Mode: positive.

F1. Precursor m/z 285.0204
strong (>30%): 92.050 [C6H6N+ (*c1ccc(N)cc1)] 108.044 [C6H6NO+ (C4H4ClN3OS lost)] 156.011 [C6H6NO2S+ (*S(=O)(=O)c1ccc(N)cc1)]
medium (5-30%): 109.048 130.017 [C4H5ClN3+ (*Nc1ccc(Cl)nn1)] 157.014
weak (<5%): 65.040 93.053 110.060 [C6H8NO+ (C4H2ClN3OS lost)] 158.008
-> Neutral formula C10H9ClN4O2S ([M+H]+); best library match Sulfachloropyridazine, SMILES c1cc(Cl)nnc1NS(=O)(=O)c1ccc(N)cc1. (Benzenoids > Benzene and substituted derivatives). Retention time: 158 s.

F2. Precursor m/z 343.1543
strong (>30%): 137.059 [C8H9O2+] 145.065 [C10H9O+ (C10H14O4 lost)] 240.077 271.096 [C16H15O4+ (C4H8O lost)] 343.154 [C20H23O5+ (precursor)]
medium (5-30%): 177.092 [C11H13O2+ (C9H10O3 lost)] 211.077 241.087 256.070 272.099
-> The ion is C20H23O5+. Confidence 0.99. Retention time: 167 s.

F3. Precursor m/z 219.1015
strong (>30%): 131.085 [C10H11+ (C3H4O3 lost)] 159.079 161.060 [C10H9O2+ (C3H6O lost)] 189.055 [C11H9O3+ (C2H6 lost)] 204.078 [C12H12O3+•]
medium (5-30%): 91.054 [C7H7+ (C6H8O3 lost)] 144.057 [C10H8O+•] 162.066 175.075 [C11H11O2+ (C2H4O lost)] 219.101 [C13H15O3+ (precursor)]
-> The ion is C13H15O3+. Confidence 0.99. Retention time: 178 s.

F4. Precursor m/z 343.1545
strong (>30%): 137.059 [C8H9O2+] 151.038 [C8H7O3+ (C12H16O2 lost)] 151.075 [C9H11O2+ (C11H12O3 lost)] 159.081 [C11H11O+ (C9H12O4 lost)] 191.107 [C12H15O2+ (C8H8O3 lost)] 204.077 [C12H12O3+•] 219.102 [C13H15O3+ (C7H8O2 lost)] 227.069 270.089 [C16H14O4+•]
medium (5-30%): 271.094
-> The ion is C20H23O5+. Confidence 1.00. Retention time: 180 s.
Structure candidates, most likely first: 2,5-bis(4-hydroxy-3-methoxyphenyl)-3,4-dimethyloxolan-3-ol, COc1cc(C2OC(c3ccc(O)c(OC)c3)C(C)(O)C2C)ccc1O as [M+H-H2O]+ (0.30); C=C1C(c2ccc(O)c(OC)c2)OC(c2ccc(O)c(OC)c2)C1C as [M+H]+ (0.18); other (0.52)

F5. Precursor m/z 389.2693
strong (>30%): 151.039 [C8H7O3+] 159.117 [C12H15+] 211.148 [C16H19+ (C8H18O4 lost)] 227.143 [C16H19O+ (C8H18O3 lost)] 229.160 335.238 [C24H31O+ (3 H2O lost)] 353.247 [C24H33O2+ (2 H2O lost)] 355.263 371.258 [C24H35O3+ (H2O lost)]
medium (5-30%): 145.102 [C11H13+]
-> The ion is C24H37O4+. Class: Steroids and steroid derivatives. Confidence 1.00. Retention time: 191 s.

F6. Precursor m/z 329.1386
strong (>30%): 137.059 [C8H9O2+ (C11H12O3 lost)] 151.076 [C9H11O2+ (C10H10O3 lost)] 203.106 [C13H15O2+ (C6H6O3 lost)]
medium (5-30%): 91.054 [C7H7+] 119.050 145.065 [C10H9O+ (C9H12O4 lost)] 177.091 [C11H13O2+ (C8H8O3 lost)] 188.083 [C12H12O2+•] 204.114 300.101
-> The ion is C19H21O5+. Confidence 0.99. Retention time: 194 s.

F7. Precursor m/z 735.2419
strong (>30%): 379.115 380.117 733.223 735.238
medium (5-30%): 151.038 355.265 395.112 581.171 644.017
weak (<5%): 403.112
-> Ion C35H41BrFN8O4+; neutral C35H40BrFN8O4, RDBE 19; structure open. Retention time: 198 s.

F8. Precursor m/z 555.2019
strong (>30%): 137.060 [C8H9O2+] 175.039 [C10H7O3+] 321.112 [C20H17O4+] 399.123 [C25H19O5+ (C8H12O3 lost)] 413.138 [C26H21O5+ (C7H10O3 lost)] 431.149 [C26H23O6+ (C7H8O2 lost)] 432.150
medium (5-30%): 291.102 [C19H15O3+] 371.128 [C24H19O4+ (C9H12O4 lost)] 381.112 [C25H17O4+ (C8H14O4 lost)]
-> Ion C33H31O8+, likely [M+H]+ of C33H30O8; structure open. Confidence 0.91. Retention time: 204 s.
